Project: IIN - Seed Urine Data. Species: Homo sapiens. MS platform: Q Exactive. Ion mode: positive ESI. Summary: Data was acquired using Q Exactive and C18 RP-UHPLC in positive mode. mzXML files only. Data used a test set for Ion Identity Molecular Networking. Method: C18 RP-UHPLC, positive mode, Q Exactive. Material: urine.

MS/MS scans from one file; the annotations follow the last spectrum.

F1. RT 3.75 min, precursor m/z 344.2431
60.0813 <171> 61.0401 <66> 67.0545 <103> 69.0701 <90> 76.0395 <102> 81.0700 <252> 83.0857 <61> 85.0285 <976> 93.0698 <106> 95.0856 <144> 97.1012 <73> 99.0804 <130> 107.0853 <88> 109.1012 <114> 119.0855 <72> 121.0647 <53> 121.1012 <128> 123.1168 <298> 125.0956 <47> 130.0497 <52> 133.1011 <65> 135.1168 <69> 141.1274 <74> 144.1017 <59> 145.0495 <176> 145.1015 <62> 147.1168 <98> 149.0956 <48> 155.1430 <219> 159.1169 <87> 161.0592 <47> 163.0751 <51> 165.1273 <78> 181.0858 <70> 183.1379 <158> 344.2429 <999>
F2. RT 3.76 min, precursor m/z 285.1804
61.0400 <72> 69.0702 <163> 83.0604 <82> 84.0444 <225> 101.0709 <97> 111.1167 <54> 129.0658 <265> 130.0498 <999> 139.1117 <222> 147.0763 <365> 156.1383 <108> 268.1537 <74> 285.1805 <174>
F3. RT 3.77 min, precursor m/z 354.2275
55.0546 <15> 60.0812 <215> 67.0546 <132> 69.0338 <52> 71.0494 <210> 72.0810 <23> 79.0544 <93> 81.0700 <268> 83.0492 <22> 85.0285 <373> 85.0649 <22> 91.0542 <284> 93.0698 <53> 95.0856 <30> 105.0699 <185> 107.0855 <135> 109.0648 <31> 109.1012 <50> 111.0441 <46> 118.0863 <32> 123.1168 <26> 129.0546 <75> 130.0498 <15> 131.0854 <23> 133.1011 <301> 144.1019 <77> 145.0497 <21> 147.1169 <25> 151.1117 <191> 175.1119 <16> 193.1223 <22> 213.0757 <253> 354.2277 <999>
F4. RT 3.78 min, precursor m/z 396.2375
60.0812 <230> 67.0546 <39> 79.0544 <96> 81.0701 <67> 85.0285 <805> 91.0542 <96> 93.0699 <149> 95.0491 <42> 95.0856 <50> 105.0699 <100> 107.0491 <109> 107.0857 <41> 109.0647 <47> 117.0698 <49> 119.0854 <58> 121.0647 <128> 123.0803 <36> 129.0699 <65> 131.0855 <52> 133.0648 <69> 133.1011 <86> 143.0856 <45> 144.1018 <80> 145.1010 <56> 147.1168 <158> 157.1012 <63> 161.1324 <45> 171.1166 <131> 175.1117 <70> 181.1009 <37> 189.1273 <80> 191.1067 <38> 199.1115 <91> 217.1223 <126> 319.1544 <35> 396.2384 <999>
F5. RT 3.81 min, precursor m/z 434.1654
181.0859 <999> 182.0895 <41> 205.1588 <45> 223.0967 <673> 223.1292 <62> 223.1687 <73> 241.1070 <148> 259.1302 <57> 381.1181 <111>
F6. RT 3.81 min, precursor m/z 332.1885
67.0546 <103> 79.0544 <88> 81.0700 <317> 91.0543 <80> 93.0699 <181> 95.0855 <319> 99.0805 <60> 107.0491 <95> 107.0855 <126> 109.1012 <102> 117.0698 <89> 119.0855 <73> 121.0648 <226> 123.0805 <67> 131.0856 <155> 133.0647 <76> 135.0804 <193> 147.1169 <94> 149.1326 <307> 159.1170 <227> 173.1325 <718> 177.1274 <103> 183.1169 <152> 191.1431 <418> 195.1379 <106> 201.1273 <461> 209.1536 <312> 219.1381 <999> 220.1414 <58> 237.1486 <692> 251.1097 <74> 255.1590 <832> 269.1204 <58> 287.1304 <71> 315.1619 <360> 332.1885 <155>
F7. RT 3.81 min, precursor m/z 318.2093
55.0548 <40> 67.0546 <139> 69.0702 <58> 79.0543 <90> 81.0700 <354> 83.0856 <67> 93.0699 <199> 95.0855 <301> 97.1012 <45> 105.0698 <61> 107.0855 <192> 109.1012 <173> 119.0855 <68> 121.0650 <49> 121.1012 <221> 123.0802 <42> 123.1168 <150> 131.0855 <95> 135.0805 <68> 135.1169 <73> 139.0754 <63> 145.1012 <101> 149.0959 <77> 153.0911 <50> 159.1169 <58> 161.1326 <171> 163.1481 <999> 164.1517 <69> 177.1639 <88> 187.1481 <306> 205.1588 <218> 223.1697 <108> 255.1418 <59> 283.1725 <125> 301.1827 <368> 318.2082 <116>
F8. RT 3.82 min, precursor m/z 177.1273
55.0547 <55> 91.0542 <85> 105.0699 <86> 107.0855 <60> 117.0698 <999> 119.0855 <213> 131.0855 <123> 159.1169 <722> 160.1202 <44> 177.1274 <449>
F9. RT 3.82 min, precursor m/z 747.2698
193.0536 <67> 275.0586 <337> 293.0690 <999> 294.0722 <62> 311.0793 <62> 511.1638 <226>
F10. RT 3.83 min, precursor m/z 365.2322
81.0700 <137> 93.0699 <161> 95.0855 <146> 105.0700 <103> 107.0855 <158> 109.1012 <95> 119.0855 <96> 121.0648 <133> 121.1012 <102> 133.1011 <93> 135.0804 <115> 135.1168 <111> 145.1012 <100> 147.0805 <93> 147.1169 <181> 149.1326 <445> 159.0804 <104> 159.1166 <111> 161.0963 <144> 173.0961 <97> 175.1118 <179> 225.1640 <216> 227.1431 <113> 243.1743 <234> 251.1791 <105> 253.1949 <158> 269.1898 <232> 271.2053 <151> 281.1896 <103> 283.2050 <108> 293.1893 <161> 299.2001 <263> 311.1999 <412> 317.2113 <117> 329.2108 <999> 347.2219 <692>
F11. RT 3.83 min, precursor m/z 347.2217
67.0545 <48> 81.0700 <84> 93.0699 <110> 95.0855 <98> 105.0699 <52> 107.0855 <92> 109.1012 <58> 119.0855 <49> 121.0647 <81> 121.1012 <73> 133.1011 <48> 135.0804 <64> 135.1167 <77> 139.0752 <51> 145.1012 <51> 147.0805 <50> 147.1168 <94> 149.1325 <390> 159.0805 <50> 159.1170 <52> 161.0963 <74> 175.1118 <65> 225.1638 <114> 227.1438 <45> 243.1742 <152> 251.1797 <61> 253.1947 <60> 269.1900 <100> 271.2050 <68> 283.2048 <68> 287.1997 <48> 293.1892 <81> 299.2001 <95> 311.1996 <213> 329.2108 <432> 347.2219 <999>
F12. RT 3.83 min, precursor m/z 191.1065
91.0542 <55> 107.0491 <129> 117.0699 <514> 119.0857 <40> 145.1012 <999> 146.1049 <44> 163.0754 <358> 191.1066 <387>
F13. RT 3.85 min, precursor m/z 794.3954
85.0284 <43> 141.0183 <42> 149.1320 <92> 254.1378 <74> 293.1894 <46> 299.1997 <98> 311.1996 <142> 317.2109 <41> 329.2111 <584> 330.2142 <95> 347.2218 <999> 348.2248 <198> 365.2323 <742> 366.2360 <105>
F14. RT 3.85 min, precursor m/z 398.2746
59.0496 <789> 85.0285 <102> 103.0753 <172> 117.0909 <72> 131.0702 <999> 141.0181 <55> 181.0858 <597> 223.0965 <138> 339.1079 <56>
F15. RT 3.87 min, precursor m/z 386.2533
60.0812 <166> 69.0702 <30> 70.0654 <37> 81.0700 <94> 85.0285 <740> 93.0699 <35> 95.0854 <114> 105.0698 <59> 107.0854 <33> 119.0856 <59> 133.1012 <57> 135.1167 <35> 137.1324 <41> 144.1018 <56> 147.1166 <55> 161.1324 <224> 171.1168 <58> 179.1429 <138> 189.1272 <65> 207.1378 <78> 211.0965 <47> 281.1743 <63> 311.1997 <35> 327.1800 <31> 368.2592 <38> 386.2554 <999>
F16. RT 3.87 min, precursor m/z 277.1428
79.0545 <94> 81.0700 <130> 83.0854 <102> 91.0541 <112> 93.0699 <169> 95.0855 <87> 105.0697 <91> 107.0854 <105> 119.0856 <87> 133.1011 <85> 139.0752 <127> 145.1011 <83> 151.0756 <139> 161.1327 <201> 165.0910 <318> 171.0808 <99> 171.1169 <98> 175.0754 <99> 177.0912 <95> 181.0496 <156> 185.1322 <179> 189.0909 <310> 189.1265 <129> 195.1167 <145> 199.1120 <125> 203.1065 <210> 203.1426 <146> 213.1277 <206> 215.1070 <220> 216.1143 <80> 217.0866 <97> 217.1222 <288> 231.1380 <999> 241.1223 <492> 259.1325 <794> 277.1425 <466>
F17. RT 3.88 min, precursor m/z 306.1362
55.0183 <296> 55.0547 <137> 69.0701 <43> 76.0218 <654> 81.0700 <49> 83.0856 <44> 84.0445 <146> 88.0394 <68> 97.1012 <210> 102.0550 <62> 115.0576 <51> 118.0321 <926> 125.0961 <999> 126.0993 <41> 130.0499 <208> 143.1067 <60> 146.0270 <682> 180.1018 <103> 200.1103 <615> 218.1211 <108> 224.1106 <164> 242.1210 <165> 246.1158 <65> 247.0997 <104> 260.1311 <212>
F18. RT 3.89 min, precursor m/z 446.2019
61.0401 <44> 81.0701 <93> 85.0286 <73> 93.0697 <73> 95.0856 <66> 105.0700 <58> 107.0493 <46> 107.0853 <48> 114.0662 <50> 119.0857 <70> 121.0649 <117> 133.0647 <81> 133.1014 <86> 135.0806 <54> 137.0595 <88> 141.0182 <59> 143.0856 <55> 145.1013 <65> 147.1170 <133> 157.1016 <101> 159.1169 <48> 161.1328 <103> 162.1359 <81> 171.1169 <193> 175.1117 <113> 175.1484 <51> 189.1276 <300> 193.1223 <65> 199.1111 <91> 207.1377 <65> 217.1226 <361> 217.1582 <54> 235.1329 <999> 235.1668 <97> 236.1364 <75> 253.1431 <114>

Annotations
F1 (344.2431): [M+H]+ of CAR 11:1;O, C18H33NO5 (rule-based lipid annotation).
Annotated peaks: m/z 60.0813 C3H10N+ | m/z 67.0545 C5H7+ | m/z 69.0701 C5H9+ | m/z 76.0395 C2H6NO2+ | m/z 81.0700 C6H9+ | m/z 83.0857 C6H11+ | m/z 85.0285 C4H5O2+ | m/z 93.0698 C7H9+ | m/z 95.0856 C7H11+ | m/z 97.1012 C7H13+ | m/z 99.0804 C6H11O+ | m/z 107.0853 C8H11+ | m/z 109.1012 C8H13+ | m/z 119.0855 C9H11+ | m/z 121.0647 C8H9O+ | m/z 121.1012 C9H13+ | m/z 123.1168 C9H15+ | m/z 125.0956 C8H13O+ | m/z 130.0497 C5H8NO3+ | m/z 133.1011 C10H13+ | m/z 135.1168 C10H15+ | m/z 141.1274 C9H17O+ | m/z 144.1017 C7H14NO2+ | m/z 145.0495 C6H9O4+ | m/z 145.1015 C11H13+ | m/z 147.1168 C11H15+ | m/z 149.0956 C10H13O+ | m/z 155.1430 C10H19O+ | m/z 159.1169 C12H15+ | m/z 161.0592 C10H9O2+ | m/z 163.0751 C10H11O2+ | m/z 165.1273 C11H17O+ | m/z 181.0858 C10H13O3+ | m/z 183.1379 C11H19O2+ | m/z 344.2429 precursor
F2 (285.1804): The ion is C14H25N2O4+. Likely class: Carboxylic acids and derivatives.
Annotated peaks: m/z 69.0702 C5H9+ | m/z 83.0604 C4H7N2+ | m/z 84.0444 C4H6NO+ | m/z 101.0709 C4H9N2O+ | m/z 111.1167 C8H15+ | m/z 129.0658 C5H9N2O2+ | m/z 130.0498 C5H8NO3+ | m/z 139.1117 C9H15O+ | m/z 147.0763 C5H11N2O3+ | m/z 156.1383 C9H18NO+ | m/z 268.1537 C14H22NO4+ | m/z 285.1805 precursor
F3 (354.2275): [M+H]+ of CAR 12:3;O, C19H31NO5 (rule-based lipid annotation).
Annotated peaks: m/z 55.0546 C4H7+ | m/z 60.0812 C3H10N+ | m/z 67.0546 C5H7+ | m/z 69.0338 C4H5O+ | m/z 71.0494 C4H7O+ | m/z 72.0810 C4H10N+ | m/z 79.0544 C6H7+ | m/z 81.0700 C6H9+ | m/z 83.0492 C5H7O+ | m/z 85.0285 C4H5O2+ | m/z 85.0649 C5H9O+ | m/z 91.0542 C7H7+ | m/z 93.0698 C7H9+ | m/z 95.0856 C7H11+ | m/z 105.0699 C8H9+ | m/z 107.0855 C8H11+ | m/z 109.0648 C7H9O+ | m/z 109.1012 C8H13+ | m/z 111.0441 C6H7O2+ | m/z 118.0863 C5H12NO2+ | m/z 123.1168 C9H15+ | m/z 129.0546 C6H9O3+ | m/z 130.0498 C5H8NO3+ | m/z 131.0854 C10H11+ | m/z 133.1011 C10H13+ | m/z 144.1019 C7H14NO2+ | m/z 145.0497 C6H9O4+ | m/z 147.1169 C11H15+ | m/z 151.1117 C10H15O+ | m/z 175.1119 C12H15O+ | m/z 193.1223 C12H17O2+ | m/z 213.0757 C10H13O5+ | m/z 354.2277 precursor
F4 (396.2375): [M+H]+ of CAR 14:4;O2, C21H33NO6 (rule-based lipid annotation).
Annotated peaks: m/z 60.0812 C3H10N+ | m/z 67.0546 C5H7+ | m/z 79.0544 C6H7+ | m/z 81.0701 C6H9+ | m/z 85.0285 C4H5O2+ | m/z 91.0542 C7H7+ | m/z 93.0699 C7H9+ | m/z 95.0491 C6H7O+ | m/z 95.0856 C7H11+ | m/z 105.0699 C8H9+ | m/z 107.0491 C7H7O+ | m/z 107.0857 C8H11+ | m/z 109.0647 C7H9O+ | m/z 117.0698 C9H9+ | m/z 119.0854 C9H11+ | m/z 121.0647 C8H9O+ | m/z 123.0803 C8H11O+ | m/z 129.0699 C10H9+ | m/z 131.0855 C10H11+ | m/z 133.0648 C9H9O+ | m/z 133.1011 C10H13+ | m/z 143.0856 C11H11+ | m/z 144.1018 C7H14NO2+ | m/z 145.1010 C11H13+ | m/z 147.1168 C11H15+ | m/z 157.1012 C12H13+ | m/z 161.1324 C12H17+ | m/z 171.1166 C13H15+ | m/z 175.1117 C12H15O+ | m/z 181.1009 C14H13+ | m/z 189.1273 C13H17O+ | m/z 191.1067 C12H15O2+ | m/z 199.1115 C14H15O+ | m/z 217.1223 C14H17O2+ | m/z 319.1544 C18H23O5+ | m/z 396.2384 precursor
F5 (434.1654): Likely formula C18H24O11 ([M+NH4]+, ion C18H28NO11+). Estimated probability 0.97.
Annotated peaks: m/z 181.0859 C10H13O3+ | m/z 205.1588 C14H21O+ | m/z 223.0967 C12H15O4+ | m/z 223.1687 C14H23O2+ | m/z 241.1070 C12H17O5+ | m/z 381.1181 C18H21O9+
F6 (332.1885): The ion is C16H30NO4S+. Estimated probability 0.90.
Annotated peaks: m/z 67.0546 C5H7+ | m/z 79.0544 C6H7+ | m/z 81.0700 C6H9+ | m/z 91.0543 C7H7+ | m/z 93.0699 C7H9+ | m/z 95.0855 C7H11+ | m/z 99.0805 C6H11O+ | m/z 107.0491 C7H7O+ | m/z 107.0855 C8H11+ | m/z 109.1012 C8H13+ | m/z 117.0698 C9H9+ | m/z 119.0855 C9H11+ | m/z 121.0648 C8H9O+ | m/z 123.0805 C8H11O+ | m/z 131.0856 C10H11+ | m/z 133.0647 C9H9O+ | m/z 135.0804 C9H11O+ | m/z 147.1169 C11H15+ | m/z 149.1326 C11H17+ | m/z 159.1170 C12H15+ | m/z 173.1325 C13H17+ | m/z 177.1274 C12H17O+ | m/z 183.1169 C14H15+ | m/z 191.1431 C13H19O+ | m/z 195.1379 C12H19O2+ | m/z 201.1273 C14H17O+ | m/z 209.1536 C13H21O2+ | m/z 219.1381 C14H19O2+ | m/z 237.1486 C14H21O3+ | m/z 251.1097 C14H19O2S+ | m/z 255.1590 C14H23O4+ | m/z 269.1204 C14H21O3S+ | m/z 287.1304 C14H23O4S+ | m/z 315.1619 C16H27O4S+ | m/z 332.1885 precursor
F7 (318.2093): Likely formula C16H28O3S ([M+NH4]+, ion C16H32NO3S+).
Annotated peaks: m/z 55.0548 C4H7+ | m/z 67.0546 C5H7+ | m/z 69.0702 C5H9+ | m/z 79.0543 C6H7+ | m/z 81.0700 C6H9+ | m/z 83.0856 C6H11+ | m/z 93.0699 C7H9+ | m/z 95.0855 C7H11+ | m/z 97.1012 C7H13+ | m/z 105.0698 C8H9+ | m/z 107.0855 C8H11+ | m/z 109.1012 C8H13+ | m/z 119.0855 C9H11+ | m/z 121.0650 C8H9O+ | m/z 121.1012 C9H13+ | m/z 123.0802 C8H11O+ | m/z 123.1168 C9H15+ | m/z 131.0855 C10H11+ | m/z 135.0805 C9H11O+ | m/z 135.1169 C10H15+ | m/z 139.0754 C8H11O2+ | m/z 145.1012 C11H13+ | m/z 149.0959 C10H13O+ | m/z 153.0911 C9H13O2+ | m/z 159.1169 C12H15+ | m/z 161.1326 C12H17+ | m/z 163.1481 C12H19+ | m/z 177.1639 C13H21+ | m/z 187.1481 C14H19+ | m/z 205.1588 C14H21O+ | m/z 223.1697 C14H23O2+ | m/z 255.1418 C14H23O2S+ | m/z 283.1725 C16H27O2S+ | m/z 301.1827 C16H29O3S+ | m/z 318.2082 precursor
F8 (177.1273): The ion is C12H17O+. Estimated probability 1.00.
Annotated peaks: m/z 55.0547 C4H7+ | m/z 91.0542 C7H7+ | m/z 105.0699 C8H9+ | m/z 107.0855 C8H11+ | m/z 117.0698 C9H9+ | m/z 119.0855 C9H11+ | m/z 131.0855 C10H11+ | m/z 159.1169 C12H15+ | m/z 177.1274 precursor
F9 (747.2698): Not annotated.
F10 (365.2322): The ion is C21H33O5+. Likely class: Steroids and steroid derivatives.
Annotated peaks: m/z 81.0700 C6H9+ | m/z 93.0699 C7H9+ | m/z 95.0855 C7H11+ | m/z 105.0700 C8H9+ | m/z 107.0855 C8H11+ | m/z 109.1012 C8H13+ | m/z 119.0855 C9H11+ | m/z 121.0648 C8H9O+ | m/z 121.1012 C9H13+ | m/z 133.1011 C10H13+ | m/z 135.0804 C9H11O+ | m/z 135.1168 C10H15+ | m/z 145.1012 C11H13+ | m/z 147.0805 C10H11O+ | m/z 147.1169 C11H15+ | m/z 149.1326 C11H17+ | m/z 159.0804 C11H11O+ | m/z 159.1166 C12H15+ | m/z 161.0963 C11H13O+ | m/z 173.0961 C12H13O+ | m/z 175.1118 C12H15O+ | m/z 243.1743 C17H23O+ | m/z 251.1791 C19H23+ | m/z 253.1949 C19H25+ | m/z 269.1898 C19H25O+ | m/z 271.2053 C19H27O+ | m/z 281.1896 C20H25O+ | m/z 283.2050 C20H27O+ | m/z 293.1893 C21H25O+ | m/z 299.2001 C20H27O2+ | m/z 311.1999 C21H27O2+ | m/z 317.2113 C20H29O3+ | m/z 329.2108 C21H29O3+ | m/z 347.2219 C21H31O4+
F11 (347.2217): The ion is C21H31O4+. Estimated probability 1.00.
Annotated peaks: m/z 67.0545 C5H7+ | m/z 81.0700 C6H9+ | m/z 93.0699 C7H9+ | m/z 95.0855 C7H11+ | m/z 105.0699 C8H9+ | m/z 107.0855 C8H11+ | m/z 109.1012 C8H13+ | m/z 119.0855 C9H11+ | m/z 121.0647 C8H9O+ | m/z 121.1012 C9H13+ | m/z 133.1011 C10H13+ | m/z 135.0804 C9H11O+ | m/z 135.1167 C10H15+ | m/z 139.0752 C8H11O2+ | m/z 145.1012 C11H13+ | m/z 147.0805 C10H11O+ | m/z 147.1168 C11H15+ | m/z 149.1325 C11H17+ | m/z 159.0805 C11H11O+ | m/z 159.1170 C12H15+ | m/z 161.0963 C11H13O+ | m/z 175.1118 C12H15O+ | m/z 225.1638 C17H21+ | m/z 227.1438 C16H19O+ | m/z 243.1742 C17H23O+ | m/z 251.1797 C19H23+ | m/z 253.1947 C19H25+ | m/z 269.1900 C19H25O+ | m/z 271.2050 C19H27O+ | m/z 283.2048 C20H27O+ | m/z 287.1997 C19H27O2+ | m/z 293.1892 C21H25O+ | m/z 299.2001 C20H27O2+ | m/z 311.1996 C21H27O2+ | m/z 329.2108 C21H29O3+ | m/z 347.2219 precursor
F12 (191.1065): The ion is C12H15O2+. May be an in-source fragment. Estimated probability 1.00.
Annotated peaks: m/z 91.0542 C7H7+ | m/z 107.0491 C7H7O+ | m/z 117.0699 C9H9+ | m/z 119.0857 C9H11+ | m/z 145.1012 C11H13+ | m/z 163.0754 C10H11O2+ | m/z 191.1066 precursor
F13 (794.3954): Unassigned.
F14 (398.2746): Likely formula C18H36O8 ([M+NH4]+, ion C18H40NO8+). Likely class: Organooxygen compounds.
Possible structures for C18H36O8 [M+NH4]+ (probability): CC(O)COC(C)COC(C)COC(C)COC(C)COC(C)C(=O)O (in silico): 0.20 | CC(O)COC(C)COC(C)COC(C)C(=O)OC(C)COC(C)CO: 0.03 | other: 0.77
Annotated peaks: m/z 59.0496 C3H7O+ | m/z 85.0285 C4H5O2+ | m/z 103.0753 C5H11O2+ | m/z 117.0909 C6H13O2+ | m/z 131.0702 C6H11O3+ | m/z 141.0181 C6H5O4+ | m/z 181.0858 C10H13O3+
F15 (386.2533): Level 3: CAR 13:2;O2 | C20H35NO6 | [M+H]+.
Annotated peaks: m/z 60.0812 C3H10N+ | m/z 69.0702 C5H9+ | m/z 70.0654 C4H8N+ | m/z 81.0700 C6H9+ | m/z 85.0285 C4H5O2+ | m/z 93.0699 C7H9+ | m/z 95.0854 C7H11+ | m/z 105.0698 C8H9+ | m/z 107.0854 C8H11+ | m/z 119.0856 C9H11+ | m/z 133.1012 C10H13+ | m/z 135.1167 C10H15+ | m/z 137.1324 C10H17+ | m/z 144.1018 C7H14NO2+ | m/z 147.1166 C11H15+ | m/z 161.1324 C12H17+ | m/z 171.1168 C13H15+ | m/z 179.1429 C12H19O+ | m/z 189.1272 C13H17O+ | m/z 207.1378 C13H19O2+ | m/z 211.0965 C11H15O4+ | m/z 281.1743 C16H25O4+ | m/z 327.1800 C17H27O6+ | m/z 386.2554 precursor
F16 (277.1428): The ion is C16H21O4+.
Annotated peaks: m/z 79.0545 C6H7+ | m/z 81.0700 C6H9+ | m/z 83.0854 C6H11+ | m/z 91.0541 C7H7+ | m/z 93.0699 C7H9+ | m/z 95.0855 C7H11+ | m/z 105.0697 C8H9+ | m/z 107.0854 C8H11+ | m/z 119.0856 C9H11+ | m/z 133.1011 C10H13+ | m/z 139.0752 C8H11O2+ | m/z 145.1011 C11H13+ | m/z 151.0756 C9H11O2+ | m/z 161.1327 C12H17+ | m/z 165.0910 C10H13O2+ | m/z 171.0808 C12H11O+ | m/z 171.1169 C13H15+ | m/z 175.0754 C11H11O2+ | m/z 177.0912 C11H13O2+ | m/z 181.0496 C9H9O4+ | m/z 185.1322 C14H17+ | m/z 189.0909 C12H13O2+ | m/z 189.1265 C13H17O+ | m/z 195.1167 C15H15+ | m/z 199.1120 C14H15O+ | m/z 203.1065 C13H15O2+ | m/z 203.1426 C14H19O+ | m/z 213.1277 C15H17O+ | m/z 215.1070 C14H15O2+ | m/z 217.0866 C13H13O3+ | m/z 217.1222 C14H17O2+ | m/z 231.1380 C15H19O2+ | m/z 241.1223 C16H17O2+ | m/z 259.1325 C16H19O3+ | m/z 277.1425 precursor
F17 (306.1362): Likely formula C13H23NO5S ([M+H]+, ion C13H24NO5S+). Likely class: Carboxylic acids and derivatives. Estimated probability 0.97.
Annotated peaks: m/z 55.0183 C3H3O+ | m/z 55.0547 C4H7+ | m/z 69.0701 C5H9+ | m/z 76.0218 C2H6NS+ | m/z 81.0700 C6H9+ | m/z 83.0856 C6H11+ | m/z 84.0445 C4H6NO+ | m/z 88.0394 C3H6NO2+ | m/z 97.1012 C7H13+ | m/z 102.0550 C4H8NO2+ | m/z 115.0576 C6H11S+ | m/z 118.0321 C4H8NOS+ | m/z 125.0961 C8H13O+ | m/z 130.0499 C5H8NO3+ | m/z 143.1067 C8H15O2+ | m/z 146.0270 C5H8NO2S+ | m/z 180.1018 C10H14NO2+ | m/z 200.1103 C10H18NOS+ | m/z 218.1211 C10H20NO2S+ | m/z 224.1106 C12H18NOS+ | m/z 242.1210 C12H20NO2S+ | m/z 246.1158 C11H20NO3S+ | m/z 247.0997 C11H19O4S+ | m/z 260.1311 C12H22NO3S+
F18 (446.2019): Likely formula C20H28O10 ([M+NH4]+, ion C20H32NO10+). Estimated probability 0.97.
Annotated peaks: m/z 81.0701 C6H9+ | m/z 85.0286 C4H5O2+ | m/z 93.0697 C7H9+ | m/z 95.0856 C7H11+ | m/z 105.0700 C8H9+ | m/z 107.0493 C7H7O+ | m/z 107.0853 C8H11+ | m/z 119.0857 C9H11+ | m/z 121.0649 C8H9O+ | m/z 133.0647 C9H9O+ | m/z 133.1014 C10H13+ | m/z 135.0806 C9H11O+ | m/z 137.0595 C8H9O2+ | m/z 141.0182 C6H5O4+ | m/z 143.0856 C11H11+ | m/z 145.1013 C11H13+ | m/z 147.1170 C11H15+ | m/z 157.1016 C12H13+ | m/z 159.1169 C12H15+ | m/z 161.1328 C12H17+ | m/z 171.1169 C13H15+ | m/z 175.1117 C12H15O+ | m/z 175.1484 C13H19+ | m/z 189.1276 C13H17O+ | m/z 193.1223 C12H17O2+ | m/z 199.1111 C14H15O+ | m/z 207.1377 C13H19O2+ | m/z 217.1226 C14H17O2+ | m/z 217.1582 C15H21O+ | m/z 235.1329 C14H19O3+ | m/z 253.1431 C14H21O4+
